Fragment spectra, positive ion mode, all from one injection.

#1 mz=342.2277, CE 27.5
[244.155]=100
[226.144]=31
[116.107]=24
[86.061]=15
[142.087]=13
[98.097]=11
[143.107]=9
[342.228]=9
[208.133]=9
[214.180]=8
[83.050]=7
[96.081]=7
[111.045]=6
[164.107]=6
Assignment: Ion formula probably C18H32NO5+. (p = 0.82).
Peak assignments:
- m/z 83.050 C5H7O+
- m/z 86.061 C4H8NO+
- m/z 96.081 C6H10N+
- m/z 98.097 C6H12N+
- m/z 111.045 C6H7O2+
- m/z 116.107 C6H14NO+
- m/z 142.087 C7H12NO2+
- m/z 143.107 C8H15O2+ (C10H17NO3 lost)
- m/z 164.107 C10H14NO+ (C8H18O4 lost)
- m/z 208.133 C12H18NO2+ (C6H14O3 lost)
- m/z 214.180 C12H24NO2+ (C6H8O3 lost)
- m/z 226.144 C12H20NO3+ (C6H12O2 lost)
- m/z 244.155 C12H22NO4+ (C6H10O lost)
- m/z 342.228 C18H32NO5+ precursor

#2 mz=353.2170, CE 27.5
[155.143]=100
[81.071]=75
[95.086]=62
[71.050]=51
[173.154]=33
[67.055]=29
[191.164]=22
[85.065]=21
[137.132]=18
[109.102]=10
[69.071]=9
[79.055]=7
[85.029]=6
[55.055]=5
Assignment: Ion C16H33O8+, likely [M+H]+ of C16H32O8; structure open. Likely class: Fatty Acyls. (p = 0.98).
Peak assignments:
- m/z 55.055 C4H7+
- m/z 67.055 C5H7+
- m/z 69.071 C5H9+
- m/z 71.050 C4H7O+
- m/z 79.055 C6H7+
- m/z 81.071 C6H9+
- m/z 85.029 C4H5O2+
- m/z 85.065 C5H9O+
- m/z 95.086 C7H11+
- m/z 109.102 C8H13+
- m/z 137.132 C10H17+
- m/z 155.143 C10H19O+ (C6H14O7 lost)
- m/z 173.154 C10H21O2+ (C6H12O6 lost)
- m/z 191.164 C10H23O3+ (C6H10O5 lost)

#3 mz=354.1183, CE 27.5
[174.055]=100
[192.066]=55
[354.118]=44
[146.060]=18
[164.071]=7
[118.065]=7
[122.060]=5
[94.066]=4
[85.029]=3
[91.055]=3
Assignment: Ion formula C16H20NO8+; adduct and structure open. (p = 1.00).
Peak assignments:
- m/z 94.066 C6H8N+
- m/z 118.065 C8H8N+
- m/z 122.060 C7H8NO+
- m/z 146.060 C9H8NO+
- m/z 164.071 C9H10NO2+ (C7H10O6 lost)
- m/z 174.055 C10H8NO2+ (C6H12O6 lost)
- m/z 192.066 C10H10NO3+ (C6H10O5 lost)
- m/z 354.118 C16H20NO8+ precursor

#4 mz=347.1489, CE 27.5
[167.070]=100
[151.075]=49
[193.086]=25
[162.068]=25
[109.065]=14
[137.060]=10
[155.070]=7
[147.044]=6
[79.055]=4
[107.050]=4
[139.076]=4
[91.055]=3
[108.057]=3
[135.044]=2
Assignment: Level 2: Catechin Tetramethylether | C19H22O6 | [M+H]+ | COc1cc(OC)c2c(c1)OC(c1ccc(OC)c(OC)c1)C(O)C2. Class: Flavonoids.
Peak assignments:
- m/z 79.055 C6H7+
- m/z 91.055 C7H7+ benzyl/tropylium
- m/z 107.050 C7H7O+ hydroxybenzyl
- m/z 109.065 C7H9O+
- m/z 135.044 C8H7O2+
- m/z 137.060 C8H9O2+ (piece *c1ccc(OC)c(OC)c1)
- m/z 139.076 C8H11O2+ (piece *c1ccc(OC)c(OC)c1)
- m/z 147.044 C9H7O2+
- m/z 151.075 C9H11O2+ (C10H12O4 lost)
- m/z 155.070 C8H11O3+ (C11H12O3 lost)
- m/z 162.068 C10H10O2+•
- m/z 167.070 C9H11O3+ (C10H12O3 lost)
- m/z 193.086 C11H13O3+ (C8H10O3 lost)

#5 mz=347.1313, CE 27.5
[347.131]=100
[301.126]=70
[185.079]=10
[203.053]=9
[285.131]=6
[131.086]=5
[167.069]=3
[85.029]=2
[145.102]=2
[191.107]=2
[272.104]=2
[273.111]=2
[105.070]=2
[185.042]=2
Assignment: Ion C13H24NaO9+, likely [M+Na]+ of C13H24O9; structure open. (p = 0.96).
Candidates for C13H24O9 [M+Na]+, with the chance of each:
- O=C(O)C(O)CCCCCOC1OC(CO)C(O)C(O)C1O (in silico) 0.11
- not listed 0.89
Peak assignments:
- m/z 131.086 C10H11+
- m/z 185.079 C7H14NaO4+ (C6H10O5 lost)
- m/z 203.053 C6H12NaO6+ (C7H12O3 lost)
- m/z 285.131 C12H22NaO6+ (CH2O3 lost)
- m/z 301.126 C12H22NaO7+ (CH2O2 lost)
- m/z 347.131 C13H24NaO9+ precursor

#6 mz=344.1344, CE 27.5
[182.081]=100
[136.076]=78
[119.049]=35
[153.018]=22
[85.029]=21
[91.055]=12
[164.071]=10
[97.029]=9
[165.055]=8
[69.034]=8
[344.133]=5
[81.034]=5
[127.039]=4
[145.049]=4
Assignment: Ion formula C15H22NO8+; adduct and structure open. Likely class: Carboxylic acids and derivatives. (p = 1.00).
Peak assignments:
- m/z 69.034 C4H5O+
- m/z 81.034 C5H5O+
- m/z 85.029 C4H5O2+
- m/z 91.055 C7H7+
- m/z 97.029 C5H5O2+
- m/z 119.049 C8H7O+
- m/z 127.039 C6H7O3+
- m/z 136.076 C8H10NO+
- m/z 153.018 C7H5O4+ (C8H17NO4 lost)
- m/z 164.071 C9H10NO2+ (C6H12O6 lost)
- m/z 165.055 C9H9O3+ (C6H13NO5 lost)
- m/z 182.081 C9H12NO3+ (C6H10O5 lost)
- m/z 344.133 C15H22NO8+ precursor

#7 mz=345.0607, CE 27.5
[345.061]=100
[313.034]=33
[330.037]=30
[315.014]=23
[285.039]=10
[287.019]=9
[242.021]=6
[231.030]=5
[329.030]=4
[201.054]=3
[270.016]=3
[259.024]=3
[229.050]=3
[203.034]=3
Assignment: Ion formula C17H13O8+; adduct and structure open. (p = 1.00).
Peak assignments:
- m/z 201.054 C12H9O3+ (C5H4O5 lost)
- m/z 203.034 C11H7O4+ (C6H6O4 lost)
- m/z 229.050 C13H9O4+ (C4H4O4 lost)
- m/z 231.030 C12H7O5+ (C5H6O3 lost)
- m/z 259.024 C13H7O6+ (C4H6O2 lost)
- m/z 285.039 C15H9O6+ (C2H4O2 lost)
- m/z 313.034 C16H9O7+ (CH4O lost)
- m/z 329.030 C16H9O8+ (CH4 lost)
- m/z 330.037 C16H10O8+•
- m/z 345.061 C17H13O8+ precursor

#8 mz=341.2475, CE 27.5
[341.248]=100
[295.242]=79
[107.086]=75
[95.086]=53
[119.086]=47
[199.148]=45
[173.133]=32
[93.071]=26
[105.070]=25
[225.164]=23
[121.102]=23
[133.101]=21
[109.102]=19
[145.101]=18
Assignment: Ion formula C23H33O2+; adduct and structure open. (p = 0.99).
Peak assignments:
- m/z 93.071 C7H9+
- m/z 95.086 C7H11+
- m/z 105.070 C8H9+
- m/z 107.086 C8H11+
- m/z 109.102 C8H13+
- m/z 119.086 C9H11+
- m/z 121.102 C9H13+
- m/z 133.101 C10H13+
- m/z 145.101 C11H13+ (C12H20O2 lost)
- m/z 173.133 C13H17+ (C10H16O2 lost)
- m/z 199.148 C15H19+ (C8H14O2 lost)
- m/z 225.164 C17H21+ (C6H12O2 lost)
- m/z 295.242 C22H31+ (CH2O2 lost)
- m/z 341.248 C23H33O2+ precursor

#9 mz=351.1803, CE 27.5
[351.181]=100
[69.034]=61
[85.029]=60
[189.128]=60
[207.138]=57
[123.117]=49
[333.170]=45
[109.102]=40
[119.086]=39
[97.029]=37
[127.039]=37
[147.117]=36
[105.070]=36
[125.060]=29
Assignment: Ion formula C19H27O6+; adduct and structure open. (p = 1.00).
Peak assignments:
- m/z 69.034 C4H5O+
- m/z 85.029 C4H5O2+
- m/z 97.029 C5H5O2+
- m/z 105.070 C8H9+
- m/z 109.102 C8H13+
- m/z 119.086 C9H11+
- m/z 123.117 C9H15+
- m/z 125.060 C7H9O2+
- m/z 127.039 C6H7O3+
- m/z 147.117 C11H15+
- m/z 189.128 C13H17O+ (C6H10O5 lost)
- m/z 207.138 C13H19O2+ (C6H8O4 lost)
- m/z 333.170 C19H25O5+ (H2O lost)
- m/z 351.181 C19H27O6+ precursor

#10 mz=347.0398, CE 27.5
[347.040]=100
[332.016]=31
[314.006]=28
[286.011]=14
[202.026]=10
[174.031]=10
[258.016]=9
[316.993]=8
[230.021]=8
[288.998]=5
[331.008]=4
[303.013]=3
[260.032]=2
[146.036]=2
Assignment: Ion C16H11O9+, likely [M+H]+ of C16H10O9; structure open. (p = 0.99).
Peak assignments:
- m/z 174.031 C10H6O3+•
- m/z 202.026 C11H6O4+•
- m/z 332.016 C15H8O9+•
- m/z 347.040 C16H11O9+ precursor

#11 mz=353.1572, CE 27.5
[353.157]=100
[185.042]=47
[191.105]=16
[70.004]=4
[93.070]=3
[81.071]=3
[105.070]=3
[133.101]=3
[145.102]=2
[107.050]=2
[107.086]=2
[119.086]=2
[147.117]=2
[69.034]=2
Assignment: Ion C16H26NaO7+, likely [M+Na]+ of C16H26O7; structure open. (p = 0.93).
Peak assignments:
- m/z 69.034 C4H5O+
- m/z 81.071 C6H9+
- m/z 93.070 C7H9+
- m/z 105.070 C8H9+
- m/z 107.050 C7H7O+
- m/z 107.086 C8H11+
- m/z 119.086 C9H11+
- m/z 133.101 C10H13+
- m/z 145.102 C11H13+
- m/z 147.117 C11H15+
- m/z 185.042 C6H10NaO5+ (C10H16O2 lost)
- m/z 191.105 C10H16NaO2+ (C6H10O5 lost)
- m/z 353.157 C16H26NaO7+ precursor

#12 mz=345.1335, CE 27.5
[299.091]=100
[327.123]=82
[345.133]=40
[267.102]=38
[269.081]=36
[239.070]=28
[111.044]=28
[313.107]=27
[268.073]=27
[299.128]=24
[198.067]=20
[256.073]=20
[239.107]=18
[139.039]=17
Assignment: Ion C19H21O6+, likely [M+H]+ of C19H20O6; structure open. Likely class: 2-arylbenzofuran flavonoids. (p = 0.99).
Peak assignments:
- m/z 111.044 C6H7O2+
- m/z 139.039 C7H7O3+
- m/z 198.067 C13H10O2+•
- m/z 239.070 C15H11O3+ (C4H10O3 lost)
- m/z 239.107 C16H15O2+ (C3H6O4 lost)
- m/z 256.073 C15H12O4+•
- m/z 267.102 C17H15O3+ (C2H6O3 lost)
- m/z 268.073 C16H12O4+•
- m/z 269.081 C16H13O4+ (C3H8O2 lost)
- m/z 299.091 C17H15O5+ (C2H6O lost)
- m/z 299.128 C18H19O4+ (CH2O2 lost)
- m/z 313.107 C18H17O5+ (CH4O lost)
- m/z 327.123 C19H19O5+ (H2O lost)
- m/z 345.133 C19H21O6+ precursor

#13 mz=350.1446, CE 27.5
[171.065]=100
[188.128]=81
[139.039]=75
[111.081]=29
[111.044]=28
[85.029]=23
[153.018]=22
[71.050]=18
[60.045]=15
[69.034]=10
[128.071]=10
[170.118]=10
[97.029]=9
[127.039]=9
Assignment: Ion formula C14H24NO9+; adduct and structure open. (p = 0.99).
Peak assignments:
- m/z 69.034 C4H5O+
- m/z 71.050 C4H7O+
- m/z 85.029 C4H5O2+
- m/z 97.029 C5H5O2+
- m/z 111.044 C6H7O2+
- m/z 111.081 C7H11O+
- m/z 127.039 C6H7O3+
- m/z 139.039 C7H7O3+
- m/z 153.018 C7H5O4+ (C7H19NO5 lost)
- m/z 170.118 C9H16NO2+ (C5H8O7 lost)
- m/z 171.065 C8H11O4+ (C6H13NO5 lost)
- m/z 188.128 C9H18NO3+ (C5H6O6 lost)

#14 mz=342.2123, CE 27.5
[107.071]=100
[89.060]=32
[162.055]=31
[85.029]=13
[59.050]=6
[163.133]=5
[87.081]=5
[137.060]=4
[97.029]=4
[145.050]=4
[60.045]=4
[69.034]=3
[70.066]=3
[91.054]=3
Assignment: Ion formula C14H32NO8+; adduct and structure open. (p = 0.99).
Peak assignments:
- m/z 59.050 C3H7O+
- m/z 85.029 C4H5O2+
- m/z 87.081 C5H11O+
- m/z 89.060 C4H9O2+
- m/z 97.029 C5H5O2+
- m/z 107.071 C4H11O3+
- m/z 137.060 C8H9O2+
- m/z 145.050 C6H9O4+ (C8H23NO4 lost)
- m/z 162.055 C9H8NO2+ (C5H24O6 lost)
- m/z 163.133 C8H19O3+ (C6H13NO5 lost)

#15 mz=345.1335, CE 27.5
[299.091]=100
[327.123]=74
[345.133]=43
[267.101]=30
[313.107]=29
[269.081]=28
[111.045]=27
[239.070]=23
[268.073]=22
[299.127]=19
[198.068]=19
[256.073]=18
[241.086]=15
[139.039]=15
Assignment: Ion C19H21O6+, likely [M+H]+ of C19H20O6; structure open. Likely class: 2-arylbenzofuran flavonoids. (p = 0.99).
Peak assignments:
- m/z 111.045 C6H7O2+
- m/z 139.039 C7H7O3+
- m/z 198.068 C13H10O2+•
- m/z 239.070 C15H11O3+ (C4H10O3 lost)
- m/z 241.086 C15H13O3+ (C4H8O3 lost)
- m/z 256.073 C15H12O4+•
- m/z 267.101 C17H15O3+ (C2H6O3 lost)
- m/z 268.073 C16H12O4+•
- m/z 269.081 C16H13O4+ (C3H8O2 lost)
- m/z 299.091 C17H15O5+ (C2H6O lost)
- m/z 299.127 C18H19O4+ (CH2O2 lost)
- m/z 313.107 C18H17O5+ (CH4O lost)
- m/z 327.123 C19H19O5+ (H2O lost)
- m/z 345.133 C19H21O6+ precursor

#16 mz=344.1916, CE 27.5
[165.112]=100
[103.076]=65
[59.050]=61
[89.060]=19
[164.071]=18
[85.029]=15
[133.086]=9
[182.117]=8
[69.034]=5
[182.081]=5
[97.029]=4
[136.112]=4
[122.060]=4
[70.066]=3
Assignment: Ion C13H30NO9+, likely [M+NH4]+ of C13H26O9; structure open. Likely class: Organooxygen compounds. (p = 0.99).
Candidates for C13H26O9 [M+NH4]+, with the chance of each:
- COCCOCCOCCOC1OC(CO)C(O)C(O)C1O (in silico) 0.16
- not listed 0.84
Peak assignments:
- m/z 59.050 C3H7O+
- m/z 69.034 C4H5O+
- m/z 85.029 C4H5O2+
- m/z 89.060 C4H9O2+
- m/z 97.029 C5H5O2+
- m/z 103.076 C5H11O2+
- m/z 133.086 C6H13O3+
- m/z 164.071 C9H10NO2+ (C4H20O7 lost)
- m/z 165.112 C7H17O4+ (C6H13NO5 lost)
- m/z 182.081 C9H12NO3+ (C4H18O6 lost)
- m/z 182.117 C10H16NO2+ (C3H14O7 lost)

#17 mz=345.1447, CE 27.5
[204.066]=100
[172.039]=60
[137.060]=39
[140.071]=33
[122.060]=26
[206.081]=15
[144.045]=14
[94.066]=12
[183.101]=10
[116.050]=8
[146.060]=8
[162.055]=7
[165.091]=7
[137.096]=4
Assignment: Best formula C18H20N2O5 as [M+H]+; not identified further.
Peak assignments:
- m/z 94.066 C6H8N+
- m/z 116.050 C8H6N+
- m/z 122.060 C7H8NO+
- m/z 137.060 C8H9O2+
- m/z 137.096 C9H13O+
- m/z 140.071 C7H10NO2+
- m/z 144.045 C9H6NO+
- m/z 146.060 C9H8NO+ (C9H13NO4 lost)
- m/z 162.055 C9H8NO2+ (C9H13NO3 lost)
- m/z 165.091 C10H13O2+ (C8H8N2O3 lost)
- m/z 172.039 C10H6NO2+ (C8H15NO3 lost)
- m/z 183.101 C10H15O3+ (C8H6N2O2 lost)
- m/z 204.066 C11H10NO3+ (C7H11NO2 lost)
- m/z 206.081 C11H12NO3+ (C7H9NO2 lost)

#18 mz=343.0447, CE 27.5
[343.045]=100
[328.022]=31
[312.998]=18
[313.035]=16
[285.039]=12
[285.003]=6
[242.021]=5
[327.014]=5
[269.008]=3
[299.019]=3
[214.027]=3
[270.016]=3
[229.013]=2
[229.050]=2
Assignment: Ion formula C17H11O8+; adduct and structure open. (p = 0.99).
Peak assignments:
- m/z 229.050 C13H9O4+ (C4H2O4 lost)
- m/z 285.039 C15H9O6+ (C2H2O2 lost)
- m/z 313.035 C16H9O7+ (CH2O lost)
- m/z 343.045 C17H11O8+ precursor

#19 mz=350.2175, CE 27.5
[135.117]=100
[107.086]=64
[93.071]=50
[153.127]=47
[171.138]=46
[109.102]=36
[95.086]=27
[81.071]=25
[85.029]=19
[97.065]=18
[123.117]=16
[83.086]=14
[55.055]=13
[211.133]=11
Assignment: Ion C16H32NO7+, likely [M+NH4]+ of C16H28O7; structure open. (p = 0.97).
Peak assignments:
- m/z 55.055 C4H7+
- m/z 81.071 C6H9+
- m/z 83.086 C6H11+
- m/z 85.029 C4H5O2+
- m/z 93.071 C7H9+
- m/z 95.086 C7H11+
- m/z 97.065 C6H9O+
- m/z 107.086 C8H11+
- m/z 109.102 C8H13+
- m/z 123.117 C9H15+
- m/z 135.117 C10H15+
- m/z 153.127 C10H17O+ (C6H15NO6 lost)
- m/z 171.138 C10H19O2+ (C6H13NO5 lost)

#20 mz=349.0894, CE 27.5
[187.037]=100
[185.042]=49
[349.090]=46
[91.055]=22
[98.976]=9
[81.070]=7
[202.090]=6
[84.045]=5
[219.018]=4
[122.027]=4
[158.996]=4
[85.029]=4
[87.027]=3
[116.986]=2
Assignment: Ion C15H18NaO8+, likely [M+Na]+ of C15H18O8; structure open. (p = 0.99).
Peak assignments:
- m/z 81.070 C6H9+
- m/z 91.055 C7H7+
- m/z 185.042 C6H10NaO5+ (C9H8O3 lost)
- m/z 187.037 C9H8NaO3+ (C6H10O5 lost)
- m/z 349.090 C15H18NaO8+ precursor

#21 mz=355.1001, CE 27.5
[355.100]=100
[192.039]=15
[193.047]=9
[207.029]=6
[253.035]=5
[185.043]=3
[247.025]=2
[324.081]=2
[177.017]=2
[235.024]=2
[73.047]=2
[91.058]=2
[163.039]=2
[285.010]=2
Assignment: Ion C14H20NaO9+, likely [M+Na]+ of C14H20O9; structure open. Likely class: Organooxygen compounds. (p = 0.92).
Candidates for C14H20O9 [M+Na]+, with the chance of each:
- Leonuriside A, COc1cc(O)cc(OC)c1OC1OC(CO)C(O)C(O)C1O 0.07
- COc1ccc(O)c(OC2OC(CO)C(O)C(O)C2O)c1OC 0.06
- not listed 0.87
Peak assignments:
- m/z 163.039 C9H7O3+ (C5H13NaO6 lost)
- m/z 177.017 C7H6NaO4+ (C7H14O5 lost)
- m/z 185.043 C6H10NaO5+ (C8H10O4 lost)
- m/z 192.039 C8H9NaO4+•
- m/z 193.047 C8H10NaO4+ (C6H10O5 lost)
- m/z 235.024 C11H7O6+ (C3H13NaO3 lost)
- m/z 253.035 C11H9O7+ (C3H11NaO2 lost)
- m/z 355.100 C14H20NaO9+ precursor

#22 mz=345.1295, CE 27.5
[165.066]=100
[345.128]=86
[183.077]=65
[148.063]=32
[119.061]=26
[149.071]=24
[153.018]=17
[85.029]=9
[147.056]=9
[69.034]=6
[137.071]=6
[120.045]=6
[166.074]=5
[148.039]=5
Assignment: Ion C14H21N2O8+, likely [M+H]+ of C14H20N2O8; structure open. (p = 0.95).
Peak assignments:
- m/z 69.034 C4H5O+
- m/z 85.029 C4H5O2+
- m/z 119.061 C7H7N2+
- m/z 120.045 C7H6NO+
- m/z 137.071 C7H9N2O+
- m/z 147.056 C8H7N2O+ (C6H14O7 lost)
- m/z 148.039 C8H6NO2+ (C6H15NO6 lost)
- m/z 148.063 C8H8N2O+•
- m/z 149.071 C8H9N2O+ (C6H12O7 lost)
- m/z 153.018 C7H5O4+ (C7H16N2O4 lost)
- m/z 165.066 C8H9N2O2+ (C6H12O6 lost)
- m/z 183.077 C8H11N2O3+ (C6H10O5 lost)
- m/z 345.128 C14H21N2O8+ precursor

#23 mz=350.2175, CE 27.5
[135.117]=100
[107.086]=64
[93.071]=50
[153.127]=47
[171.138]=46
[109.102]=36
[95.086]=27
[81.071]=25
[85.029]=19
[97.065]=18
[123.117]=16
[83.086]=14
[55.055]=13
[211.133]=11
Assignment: Ion C16H32NO7+, likely [M+NH4]+ of C16H28O7; structure open. (p = 0.97).
Peak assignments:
- m/z 55.055 C4H7+
- m/z 81.071 C6H9+
- m/z 83.086 C6H11+
- m/z 85.029 C4H5O2+
- m/z 93.071 C7H9+
- m/z 95.086 C7H11+
- m/z 97.065 C6H9O+
- m/z 107.086 C8H11+
- m/z 109.102 C8H13+
- m/z 123.117 C9H15+
- m/z 135.117 C10H15+
- m/z 153.127 C10H17O+ (C6H15NO6 lost)
- m/z 171.138 C10H19O2+ (C6H13NO5 lost)

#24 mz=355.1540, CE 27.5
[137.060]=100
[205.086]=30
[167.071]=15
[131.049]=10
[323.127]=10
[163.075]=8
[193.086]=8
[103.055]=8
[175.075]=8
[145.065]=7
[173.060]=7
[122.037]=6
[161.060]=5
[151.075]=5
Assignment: Ion formula C21H23O5+; adduct and structure open. (p = 1.00).
Peak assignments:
- m/z 103.055 C8H7+
- m/z 131.049 C9H7O+
- m/z 137.060 C8H9O2+
- m/z 145.065 C10H9O+
- m/z 151.075 C9H11O2+
- m/z 161.060 C10H9O2+ (C11H14O3 lost)
- m/z 163.075 C10H11O2+ (C11H12O3 lost)
- m/z 167.071 C9H11O3+ (C12H12O2 lost)
- m/z 173.060 C11H9O2+ (C10H14O3 lost)
- m/z 175.075 C11H11O2+ (C10H12O3 lost)
- m/z 193.086 C11H13O3+ (C10H10O2 lost)
- m/z 205.086 C12H13O3+ (C9H10O2 lost)

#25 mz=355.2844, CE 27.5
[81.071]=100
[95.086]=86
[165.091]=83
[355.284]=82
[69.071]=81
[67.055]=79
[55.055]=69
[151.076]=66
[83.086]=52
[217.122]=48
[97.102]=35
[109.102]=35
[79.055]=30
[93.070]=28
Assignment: Ion C21H39O4+, likely [M+H]+ of C21H38O4; structure open. Likely class: Fatty Acyls. (p = 0.92).
Peak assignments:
- m/z 55.055 C4H7+
- m/z 67.055 C5H7+
- m/z 69.071 C5H9+
- m/z 79.055 C6H7+
- m/z 81.071 C6H9+
- m/z 83.086 C6H11+
- m/z 93.070 C7H9+
- m/z 95.086 C7H11+
- m/z 97.102 C7H13+
- m/z 109.102 C8H13+
- m/z 151.076 C9H11O2+
- m/z 165.091 C10H13O2+ (C11H26O2 lost)
- m/z 355.284 C21H39O4+ precursor

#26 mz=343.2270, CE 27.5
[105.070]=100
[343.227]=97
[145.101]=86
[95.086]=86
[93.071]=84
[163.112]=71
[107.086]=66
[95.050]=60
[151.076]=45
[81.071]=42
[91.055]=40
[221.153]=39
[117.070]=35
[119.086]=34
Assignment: Ion formula C22H31O3+; adduct and structure open. (p = 1.00).
Peak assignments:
- m/z 81.071 C6H9+
- m/z 91.055 C7H7+
- m/z 93.071 C7H9+
- m/z 95.050 C6H7O+
- m/z 95.086 C7H11+
- m/z 105.070 C8H9+
- m/z 107.086 C8H11+
- m/z 117.070 C9H9+
- m/z 119.086 C9H11+
- m/z 145.101 C11H13+ (C11H18O3 lost)
- m/z 151.076 C9H11O2+ (C13H20O lost)
- m/z 163.112 C11H15O+ (C11H16O2 lost)
- m/z 221.153 C14H21O2+ (C8H10O lost)
- m/z 343.227 C22H31O3+ precursor

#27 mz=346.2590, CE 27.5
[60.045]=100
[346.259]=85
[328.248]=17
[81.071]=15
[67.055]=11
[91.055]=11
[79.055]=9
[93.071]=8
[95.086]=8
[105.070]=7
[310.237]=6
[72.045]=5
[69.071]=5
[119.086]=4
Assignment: Ion C18H36NO5+, likely [M+H]+ of C18H35NO5; structure open. (p = 0.93).
Peak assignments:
- m/z 60.045 C2H6NO+
- m/z 67.055 C5H7+
- m/z 69.071 C5H9+
- m/z 72.045 C3H6NO+
- m/z 79.055 C6H7+
- m/z 81.071 C6H9+
- m/z 91.055 C7H7+
- m/z 93.071 C7H9+
- m/z 95.086 C7H11+
- m/z 105.070 C8H9+
- m/z 119.086 C9H11+
- m/z 310.237 C18H32NO3+ (2 H2O lost)
- m/z 328.248 C18H34NO4+ (H2O lost)
- m/z 346.259 C18H36NO5+ precursor

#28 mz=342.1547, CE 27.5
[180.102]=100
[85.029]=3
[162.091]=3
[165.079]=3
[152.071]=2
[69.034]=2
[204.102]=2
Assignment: Ion formula C16H24NO7+; adduct and structure open. (p = 1.00).
Peak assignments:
- m/z 180.102 C10H14NO2+ (C6H10O5 lost)

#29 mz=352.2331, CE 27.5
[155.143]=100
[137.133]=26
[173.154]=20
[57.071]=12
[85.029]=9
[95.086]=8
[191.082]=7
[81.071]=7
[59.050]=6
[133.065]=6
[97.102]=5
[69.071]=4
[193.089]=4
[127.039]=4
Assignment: Ion C16H34NO7+, likely [M+NH4]+ of C16H30O7; structure open. (p = 0.97).
Peak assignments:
- m/z 57.071 C4H9+
- m/z 59.050 C3H7O+
- m/z 81.071 C6H9+
- m/z 85.029 C4H5O2+
- m/z 95.086 C7H11+
- m/z 97.102 C7H13+
- m/z 133.065 C9H9O+
- m/z 137.133 C10H17+
- m/z 155.143 C10H19O+ (C6H15NO6 lost)
- m/z 173.154 C10H21O2+ (C6H13NO5 lost)

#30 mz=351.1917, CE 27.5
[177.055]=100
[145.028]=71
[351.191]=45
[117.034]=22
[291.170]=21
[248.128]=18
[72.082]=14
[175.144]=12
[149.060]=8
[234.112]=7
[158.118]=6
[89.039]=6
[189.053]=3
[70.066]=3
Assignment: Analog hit: N-(4-acetamidobutyl)-3-(4-hydroxy-3-methoxyphenyl)prop-2-enamide | COc1cc(C=CC(=O)NCCCCNC(C)=O)ccc1O | [M+H]+ | delta +44.0262 | +C2H4O. That gives C18H26N2O5 ([M+H]+). Treat the relationship as a lead only.
Peak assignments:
- m/z 72.082 C4H10N+
- m/z 89.039 C7H5+
- m/z 117.034 C8H5O+
- m/z 145.028 C9H5O2+
- m/z 149.060 C9H9O2+
- m/z 158.118 C8H16NO2+ (C10H11NO3 lost)
- m/z 175.144 C8H19N2O2+ (C10H8O3 lost)
- m/z 177.055 C10H9O3+ (C8H18N2O2 lost)
- m/z 351.191 C18H27N2O5+ precursor

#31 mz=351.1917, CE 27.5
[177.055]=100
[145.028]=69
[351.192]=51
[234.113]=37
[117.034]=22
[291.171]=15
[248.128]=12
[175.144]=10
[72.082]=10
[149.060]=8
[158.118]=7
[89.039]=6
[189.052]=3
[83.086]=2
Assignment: Ion C18H27N2O5+, likely [M+H]+ of C18H26N2O5; structure open. (p = 0.95).
Peak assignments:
- m/z 72.082 C4H10N+
- m/z 89.039 C7H5+
- m/z 117.034 C8H5O+
- m/z 145.028 C9H5O2+
- m/z 149.060 C9H9O2+
- m/z 158.118 C8H16NO2+ (C10H11NO3 lost)
- m/z 175.144 C8H19N2O2+ (C10H8O3 lost)
- m/z 177.055 C10H9O3+ (C8H18N2O2 lost)
- m/z 234.113 C13H16NO3+ (C5H11NO2 lost)
- m/z 248.128 C14H18NO3+ (C4H9NO2 lost)
- m/z 291.171 C16H23N2O3+ (C2H4O2 lost)
- m/z 351.192 C18H27N2O5+ precursor

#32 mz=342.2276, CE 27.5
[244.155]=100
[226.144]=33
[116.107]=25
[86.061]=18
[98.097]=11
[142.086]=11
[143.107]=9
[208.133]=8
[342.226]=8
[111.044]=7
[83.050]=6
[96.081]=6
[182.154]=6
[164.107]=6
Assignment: Ion formula probably C18H32NO5+. (p = 0.82).
Peak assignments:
- m/z 83.050 C5H7O+
- m/z 86.061 C4H8NO+
- m/z 96.081 C6H10N+
- m/z 98.097 C6H12N+
- m/z 111.044 C6H7O2+
- m/z 116.107 C6H14NO+
- m/z 142.086 C7H12NO2+
- m/z 143.107 C8H15O2+ (C10H17NO3 lost)
- m/z 164.107 C10H14NO+ (C8H18O4 lost)
- m/z 182.154 C11H20NO+ (C7H12O4 lost)
- m/z 208.133 C12H18NO2+ (C6H14O3 lost)
- m/z 226.144 C12H20NO3+ (C6H12O2 lost)
- m/z 244.155 C12H22NO4+ (C6H10O lost)
- m/z 342.226 C18H32NO5+ precursor

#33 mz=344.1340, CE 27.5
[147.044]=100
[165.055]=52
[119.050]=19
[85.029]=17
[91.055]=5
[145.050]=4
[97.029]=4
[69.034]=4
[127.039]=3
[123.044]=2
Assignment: Ion C15H22NO8+, likely [M+NH4]+ of C15H18O8; structure open. (p = 1.00).
Candidates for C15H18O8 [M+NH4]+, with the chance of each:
- O=C(O)C=Cc1ccc(OC2OC(CO)C(O)C(O)C2O)cc1 0.30
- Coumaroyl Hexoside, O=C(C=Cc1ccc(O)cc1)OC1OC(CO)C(O)C(O)C1O 0.08
- O=C(O)C=Cc1ccccc1OC1OC(CO)C(O)C(O)C1O 0.05
- not listed 0.57
Peak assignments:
- m/z 85.029 C4H5O2+
- m/z 91.055 C7H7+
- m/z 119.050 C8H7O+
- m/z 145.050 C6H9O4+ (C9H13NO4 lost)
- m/z 147.044 C9H7O2+ (C6H15NO6 lost)
- m/z 165.055 C9H9O3+ (C6H13NO5 lost)

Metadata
Species named by the depositors: Punica granatum
Instrument: Q Exactive
Title: Reference metabolome of Punica granatum, several tissues, redundant spectra removed
